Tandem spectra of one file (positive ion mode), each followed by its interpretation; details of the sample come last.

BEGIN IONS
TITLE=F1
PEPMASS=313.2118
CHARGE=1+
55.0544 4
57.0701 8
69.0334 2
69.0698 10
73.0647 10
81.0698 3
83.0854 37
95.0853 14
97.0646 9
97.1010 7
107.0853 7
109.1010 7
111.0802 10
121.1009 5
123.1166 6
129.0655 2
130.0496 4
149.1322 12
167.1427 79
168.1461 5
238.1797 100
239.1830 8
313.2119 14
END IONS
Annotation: The ion is C16H29N2O4+. RT = 4.8 min.
Fragment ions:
- 57.0701 = C4H9+
- 69.0698 = C5H9+
- 73.0647 = C4H9O+
- 83.0854 = C6H11+
- 95.0853 = C7H11+
- 97.0646 = C6H9O+
- 97.1010 = C7H13+
- 107.0853 = C8H11+
- 109.1010 = C8H13+
- 111.0802 = C7H11O+
- 121.1009 = C9H13+ (loss of C7H16N2O4)
- 123.1166 = C9H15+ (loss of C7H14N2O4)
- 149.1322 = C11H17+ (loss of C5H12N2O4)
- 167.1427 = C11H19O+ (loss of C5H10N2O3)
- 238.1797 = C14H24NO2+ (loss of C2H5NO2)
- 313.2119 = C16H29N2O4+ (precursor)

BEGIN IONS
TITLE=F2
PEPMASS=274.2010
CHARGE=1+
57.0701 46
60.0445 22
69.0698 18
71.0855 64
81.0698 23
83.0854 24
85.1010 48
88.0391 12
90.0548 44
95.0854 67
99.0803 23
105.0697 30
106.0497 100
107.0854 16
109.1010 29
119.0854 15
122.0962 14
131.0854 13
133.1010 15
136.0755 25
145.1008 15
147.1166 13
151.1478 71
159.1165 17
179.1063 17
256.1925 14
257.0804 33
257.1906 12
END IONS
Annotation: C14H28NO4+; most likely C14H27NO4 as [M+H]+. No structure assigned. Likely class: Carboxylic acids and derivatives. RT = 4.9 min.
Fragment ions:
- 57.0701 = C4H9+
- 60.0445 = C2H6NO+
- 69.0698 = C5H9+
- 71.0855 = C5H11+
- 81.0698 = C6H9+ (loss of C8H19NO4)
- 83.0854 = C6H11+ (loss of C8H17NO4)
- 85.1010 = C6H13+ (loss of C8H15NO4)
- 88.0391 = C3H6NO2+ (loss of C11H22O2)
- 90.0548 = C3H8NO2+ (loss of C11H20O2)
- 95.0854 = C7H11+ (loss of C7H17NO4)
- 99.0803 = C6H11O+ (loss of C8H17NO3)
- 105.0697 = C8H9+ (loss of C6H19NO4)
- 106.0497 = C3H8NO3+ (loss of C11H20O)
- 107.0854 = C8H11+ (loss of C6H17NO4)
- 109.1010 = C8H13+ (loss of C6H15NO4)
- 119.0854 = C9H11+ (loss of C5H17NO4)
- 122.0962 = C8H12N+ (loss of C6H16O4)
- 131.0854 = C10H11+ (loss of C4H17NO4)
- 133.1010 = C10H13+ (loss of C4H15NO4)
- 136.0755 = C8H10NO+ (loss of C6H18O3)
- 145.1008 = C11H13+ (loss of C3H15NO4)
- 147.1166 = C11H15+ (loss of C3H13NO4)
- 151.1478 = C11H19+ (loss of C3H9NO4)
- 159.1165 = C12H15+ (loss of C2H13NO4)
- 179.1063 = C11H15O2+ (loss of C3H13NO2)

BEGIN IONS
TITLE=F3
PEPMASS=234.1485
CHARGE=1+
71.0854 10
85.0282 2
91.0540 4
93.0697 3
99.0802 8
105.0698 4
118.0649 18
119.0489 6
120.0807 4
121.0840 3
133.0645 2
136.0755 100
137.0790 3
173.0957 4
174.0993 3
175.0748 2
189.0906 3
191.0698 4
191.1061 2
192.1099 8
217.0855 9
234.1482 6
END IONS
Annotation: The ion is C14H20NO2+. RT = 4.9 min.
Fragment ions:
- 71.0854 = C5H11+ (loss of C9H9NO2)
- 99.0802 = C6H11O+ (loss of C8H9NO)
- 118.0649 = C8H8N+ (loss of C6H12O2)
- 119.0489 = C8H7O+ (loss of C6H13NO)
- 136.0755 = C8H10NO+ (loss of C6H10O)
- 173.0957 = C12H13O+ (loss of C2H7NO)
- 234.1482 = C14H20NO2+ (precursor)

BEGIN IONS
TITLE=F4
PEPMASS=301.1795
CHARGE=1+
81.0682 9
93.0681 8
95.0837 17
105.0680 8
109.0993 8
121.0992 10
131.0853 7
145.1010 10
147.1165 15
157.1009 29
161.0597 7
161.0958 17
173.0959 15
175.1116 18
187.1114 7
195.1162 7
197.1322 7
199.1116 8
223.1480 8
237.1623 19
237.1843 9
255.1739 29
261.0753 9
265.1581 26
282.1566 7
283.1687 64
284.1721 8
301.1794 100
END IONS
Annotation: The ion is C19H25O3+. RT = 4.9 min.
Fragment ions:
- 131.0853 = C10H11+ (loss of C9H14O3)
- 145.1010 = C11H13+ (loss of C8H12O3)
- 147.1165 = C11H15+ (loss of C8H10O3)
- 157.1009 = C12H13+ (loss of C7H12O3)
- 161.0597 = C10H9O2+ (loss of C9H16O)
- 161.0958 = C11H13O+ (loss of C8H12O2)
- 173.0959 = C12H13O+ (loss of C7H12O2)
- 175.1116 = C12H15O+ (loss of C7H10O2)
- 187.1114 = C13H15O+ (loss of C6H10O2)
- 195.1162 = C15H15+ (loss of C4H10O3)
- 197.1322 = C15H17+ (loss of C4H8O3)
- 199.1116 = C14H15O+ (loss of C5H10O2)
- 223.1480 = C17H19+ (loss of C2H6O3)
- 255.1739 = C18H23O+ (loss of CH2O2)
- 265.1581 = C19H21O+ (loss of 2 H2O)
- 283.1687 = C19H23O2+ (loss of H2O)
- 301.1794 = C19H25O3+ (precursor)

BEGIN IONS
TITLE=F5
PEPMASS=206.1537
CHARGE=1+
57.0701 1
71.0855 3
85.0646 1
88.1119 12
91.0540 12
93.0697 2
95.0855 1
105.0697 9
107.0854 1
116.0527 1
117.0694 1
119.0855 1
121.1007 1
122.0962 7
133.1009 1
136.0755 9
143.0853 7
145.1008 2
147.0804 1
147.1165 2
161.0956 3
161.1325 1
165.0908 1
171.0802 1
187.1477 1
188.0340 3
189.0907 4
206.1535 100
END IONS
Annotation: C13H20NO+; most likely C13H19NO as [M+H]+. No structure assigned. RT = 4.9 min.
Fragment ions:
- 57.0701 = C4H9+ (loss of C9H11NO)
- 71.0855 = C5H11+ (loss of C8H9NO)
- 85.0646 = C5H9O+ (loss of C8H11N)
- 88.1119 = C5H14N+ (loss of C8H6O)
- 91.0540 = C7H7+ (loss of C6H13NO)
- 93.0697 = C7H9+ (loss of C6H11NO)
- 95.0855 = C7H11+ (loss of C6H9NO)
- 105.0697 = C8H9+ (loss of C5H11NO)
- 107.0854 = C8H11+ (loss of C5H9NO)
- 117.0694 = C9H9+ (loss of C4H11NO)
- 119.0855 = C9H11+ (loss of C4H9NO)
- 121.1007 = C9H13+ (loss of C4H7NO)
- 122.0962 = C8H12N+ (loss of C5H8O)
- 133.1009 = C10H13+ (loss of C3H7NO)
- 136.0755 = C8H10NO+ (loss of C5H10)
- 143.0853 = C11H11+ (loss of C2H9NO)
- 145.1008 = C11H13+ (loss of C2H7NO)
- 147.0804 = C10H11O+ (loss of C3H9N)
- 147.1165 = C11H15+ (loss of C2H5NO)
- 161.0956 = C11H13O+ (loss of C2H7N)
- 161.1325 = C12H17+ (loss of CH3NO)
- 206.1535 = C13H20NO+ (precursor)

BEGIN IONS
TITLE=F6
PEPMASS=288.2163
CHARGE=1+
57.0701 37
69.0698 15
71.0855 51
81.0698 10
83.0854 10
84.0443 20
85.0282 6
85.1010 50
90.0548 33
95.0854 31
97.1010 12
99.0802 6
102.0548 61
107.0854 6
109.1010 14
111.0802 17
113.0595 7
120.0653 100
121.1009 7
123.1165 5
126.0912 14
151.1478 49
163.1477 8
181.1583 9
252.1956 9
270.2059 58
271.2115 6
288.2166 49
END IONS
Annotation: The ion is C15H30NO4+. Likely class: Carboxylic acids and derivatives. RT = 4.9 min.
Fragment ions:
- 57.0701 = C4H9+
- 69.0698 = C5H9+
- 71.0855 = C5H11+
- 81.0698 = C6H9+
- 83.0854 = C6H11+
- 84.0443 = C4H6NO+
- 85.0282 = C4H5O2+
- 85.1010 = C6H13+
- 90.0548 = C3H8NO2+ (loss of C12H22O2)
- 95.0854 = C7H11+ (loss of C8H19NO4)
- 97.1010 = C7H13+ (loss of C8H17NO4)
- 99.0802 = C6H11O+ (loss of C9H19NO3)
- 102.0548 = C4H8NO2+ (loss of C11H22O2)
- 107.0854 = C8H11+ (loss of C7H19NO4)
- 109.1010 = C8H13+ (loss of C7H17NO4)
- 111.0802 = C7H11O+ (loss of C8H19NO3)
- 113.0595 = C6H9O2+ (loss of C9H21NO2)
- 120.0653 = C4H10NO3+ (loss of C11H20O)
- 121.1009 = C9H13+ (loss of C6H17NO4)
- 123.1165 = C9H15+ (loss of C6H15NO4)
- 126.0912 = C7H12NO+ (loss of C8H18O3)
- 151.1478 = C11H19+ (loss of C4H11NO4)
- 163.1477 = C12H19+ (loss of C3H11NO4)
- 181.1583 = C12H21O+ (loss of C3H9NO3)
- 252.1956 = C15H26NO2+ (loss of 2 H2O)
- 270.2059 = C15H28NO3+ (loss of H2O)
- 288.2166 = C15H30NO4+ (precursor)

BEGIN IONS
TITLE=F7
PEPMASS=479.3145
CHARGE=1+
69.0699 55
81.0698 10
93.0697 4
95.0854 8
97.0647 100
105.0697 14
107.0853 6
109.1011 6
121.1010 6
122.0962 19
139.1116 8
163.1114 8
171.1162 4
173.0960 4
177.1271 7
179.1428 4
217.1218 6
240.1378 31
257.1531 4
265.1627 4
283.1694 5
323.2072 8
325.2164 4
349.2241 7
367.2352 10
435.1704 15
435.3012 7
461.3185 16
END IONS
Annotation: The ion is C31H43O4+. RT = 5.0 min.
Fragment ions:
- 69.0699 = C5H9+
- 81.0698 = C6H9+
- 93.0697 = C7H9+
- 95.0854 = C7H11+
- 97.0647 = C6H9O+
- 105.0697 = C8H9+
- 107.0853 = C8H11+
- 109.1011 = C8H13+
- 121.1010 = C9H13+
- 139.1116 = C9H15O+
- 163.1114 = C11H15O+
- 171.1162 = C13H15+
- 173.0960 = C12H13O+
- 177.1271 = C12H17O+
- 179.1428 = C12H19O+
- 217.1218 = C14H17O2+
- 257.1531 = C17H21O2+
- 283.1694 = C19H23O2+ (loss of C12H20O2)
- 325.2164 = C22H29O2+ (loss of C9H14O2)

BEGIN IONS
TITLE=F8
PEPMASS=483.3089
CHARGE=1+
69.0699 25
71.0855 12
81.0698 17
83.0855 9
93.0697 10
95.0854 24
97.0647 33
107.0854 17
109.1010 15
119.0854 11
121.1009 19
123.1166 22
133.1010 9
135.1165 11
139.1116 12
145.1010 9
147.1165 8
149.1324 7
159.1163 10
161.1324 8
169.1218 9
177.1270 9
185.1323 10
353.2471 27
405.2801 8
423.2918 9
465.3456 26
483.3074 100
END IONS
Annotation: The ion is C30H43O5+. RT = 5.0 min.
Fragment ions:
- 69.0699 = C5H9+
- 71.0855 = C5H11+
- 81.0698 = C6H9+
- 83.0855 = C6H11+
- 93.0697 = C7H9+
- 95.0854 = C7H11+
- 97.0647 = C6H9O+
- 107.0854 = C8H11+
- 109.1010 = C8H13+
- 119.0854 = C9H11+
- 121.1009 = C9H13+
- 123.1166 = C9H15+
- 133.1010 = C10H13+
- 135.1165 = C10H15+
- 139.1116 = C9H15O+
- 145.1010 = C11H13+
- 147.1165 = C11H15+
- 149.1324 = C11H17+
- 159.1163 = C12H15+
- 161.1324 = C12H17+
- 169.1218 = C10H17O2+
- 177.1270 = C12H17O+
- 185.1323 = C14H17+
- 353.2471 = C24H33O2+ (loss of C6H10O3)
- 483.3074 = C30H43O5+ (precursor)

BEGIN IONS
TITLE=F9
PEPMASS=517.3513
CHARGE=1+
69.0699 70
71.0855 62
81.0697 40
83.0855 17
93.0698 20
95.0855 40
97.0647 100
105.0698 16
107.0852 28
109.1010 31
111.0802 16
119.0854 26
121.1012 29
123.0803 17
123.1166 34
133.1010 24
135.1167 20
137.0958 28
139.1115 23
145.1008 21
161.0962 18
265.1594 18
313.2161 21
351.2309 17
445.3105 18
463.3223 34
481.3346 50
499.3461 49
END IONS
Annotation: The ion is C31H49O6+. RT = 5.0 min.
Fragment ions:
- 69.0699 = C5H9+
- 71.0855 = C5H11+
- 81.0697 = C6H9+
- 83.0855 = C6H11+
- 93.0698 = C7H9+
- 95.0855 = C7H11+
- 97.0647 = C6H9O+
- 105.0698 = C8H9+
- 107.0852 = C8H11+
- 109.1010 = C8H13+
- 111.0802 = C7H11O+
- 119.0854 = C9H11+
- 121.1012 = C9H13+
- 123.0803 = C8H11O+
- 123.1166 = C9H15+
- 133.1010 = C10H13+
- 135.1167 = C10H15+
- 137.0958 = C9H13O+
- 139.1115 = C9H15O+
- 145.1008 = C11H13+
- 161.0962 = C11H13O+
- 313.2161 = C21H29O2+
- 445.3105 = C31H41O2+ (loss of H8O4)

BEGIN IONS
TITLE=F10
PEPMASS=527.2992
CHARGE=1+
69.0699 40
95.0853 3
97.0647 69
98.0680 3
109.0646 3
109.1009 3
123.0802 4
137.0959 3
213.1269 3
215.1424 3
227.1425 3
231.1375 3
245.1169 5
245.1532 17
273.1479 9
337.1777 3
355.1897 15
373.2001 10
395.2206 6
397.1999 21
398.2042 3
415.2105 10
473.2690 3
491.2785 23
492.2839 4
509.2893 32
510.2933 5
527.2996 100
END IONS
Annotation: The ion is C31H43O7+. RT = 5.0 min.
Fragment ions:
- 69.0699 = C5H9+
- 95.0853 = C7H11+
- 97.0647 = C6H9O+
- 109.1009 = C8H13+
- 123.0802 = C8H11O+
- 137.0959 = C9H13O+
- 213.1269 = C15H17O+
- 227.1425 = C16H19O+
- 245.1169 = C15H17O3+
- 245.1532 = C16H21O2+
- 273.1479 = C17H21O3+
- 355.1897 = C22H27O4+ (loss of C9H16O3)
- 373.2001 = C22H29O5+ (loss of C9H14O2)
- 395.2206 = C25H31O4+ (loss of C6H12O3)
- 397.1999 = C24H29O5+ (loss of C7H14O2)
- 415.2105 = C24H31O6+ (loss of C7H12O)
- 491.2785 = C31H39O5+ (loss of 2 H2O)
- 509.2893 = C31H41O6+ (loss of H2O)
- 527.2996 = C31H43O7+ (precursor)

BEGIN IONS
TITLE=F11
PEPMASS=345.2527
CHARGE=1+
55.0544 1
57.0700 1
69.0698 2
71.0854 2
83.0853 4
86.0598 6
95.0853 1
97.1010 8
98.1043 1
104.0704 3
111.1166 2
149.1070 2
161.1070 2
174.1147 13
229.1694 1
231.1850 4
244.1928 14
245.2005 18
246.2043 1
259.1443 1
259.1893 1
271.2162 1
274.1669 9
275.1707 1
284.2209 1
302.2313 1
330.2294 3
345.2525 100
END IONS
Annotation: C21H33N2O2+; most likely C21H32N2O2 as [M+H]+. No structure assigned. RT = 5.1 min.
Fragment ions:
- 55.0544 = C4H7+
- 57.0700 = C4H9+
- 69.0698 = C5H9+
- 71.0854 = C5H11+
- 83.0853 = C6H11+
- 86.0598 = C4H8NO+
- 95.0853 = C7H11+
- 97.1010 = C7H13+
- 104.0704 = C4H10NO2+
- 111.1166 = C8H15+
- 149.1070 = C9H13N2+ (loss of C12H20O2)
- 161.1070 = C10H13N2+ (loss of C11H20O2)
- 174.1147 = C11H14N2+•
- 229.1694 = C15H21N2+ (loss of C6H12O2)
- 231.1850 = C15H23N2+ (loss of C6H10O2)
- 244.1928 = C16H24N2+•
- 245.2005 = C16H25N2+ (loss of C5H8O2)
- 259.1443 = C15H19N2O2+ (loss of C6H14)
- 271.2162 = C18H27N2+ (loss of C3H6O2)
- 274.1669 = C16H22N2O2+•
- 330.2294 = C20H30N2O2+•
- 345.2525 = C21H33N2O2+ (precursor)

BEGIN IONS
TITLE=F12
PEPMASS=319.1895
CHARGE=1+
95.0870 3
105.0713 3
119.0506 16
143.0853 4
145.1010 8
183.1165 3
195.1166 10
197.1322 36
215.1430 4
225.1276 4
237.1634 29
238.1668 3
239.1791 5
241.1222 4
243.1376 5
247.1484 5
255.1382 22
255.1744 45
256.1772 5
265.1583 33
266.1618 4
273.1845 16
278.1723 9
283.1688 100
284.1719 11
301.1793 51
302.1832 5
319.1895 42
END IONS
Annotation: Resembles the [M+H]+ spectrum of Zaluzanin C, 15-hydroxy (C=C1C(=O)OC2C1CCC(=C)C1CC(O)C(CO)C12, m/z 265.1434); the precursor differs by +C4H6. Formula C19H26O4, [M+H]+. The link is tentative. RT = 5.1 min.
Fragment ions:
- 143.0853 = C11H11+ (loss of C8H16O4)
- 145.1010 = C11H13+ (loss of C8H14O4)
- 183.1165 = C14H15+ (loss of C5H12O4)
- 197.1322 = C15H17+ (loss of C4H10O4)
- 215.1430 = C15H19O+ (loss of C4H8O3)
- 237.1634 = C18H21+ (loss of CH6O4)
- 239.1791 = C18H23+ (loss of CH4O4)
- 241.1222 = C16H17O2+ (loss of C3H10O2)
- 243.1376 = C16H19O2+ (loss of C3H8O2)
- 247.1484 = C19H19+ (loss of H8O4)
- 255.1744 = C18H23O+ (loss of CH2O2 + H2O)
- 265.1583 = C19H21O+ (loss of 3 H2O)
- 273.1845 = C18H25O2+ (loss of CH2O2)
- 283.1688 = C19H23O2+ (loss of 2 H2O)
- 301.1793 = C19H25O3+ (loss of H2O)
- 319.1895 = C19H27O4+ (precursor)

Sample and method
Sample origin: Alternaria
MS platform: Q Exactive
Sample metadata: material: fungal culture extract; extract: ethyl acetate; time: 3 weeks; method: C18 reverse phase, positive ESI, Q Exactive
Data set: Chemical and Genetic Fungal Diversity
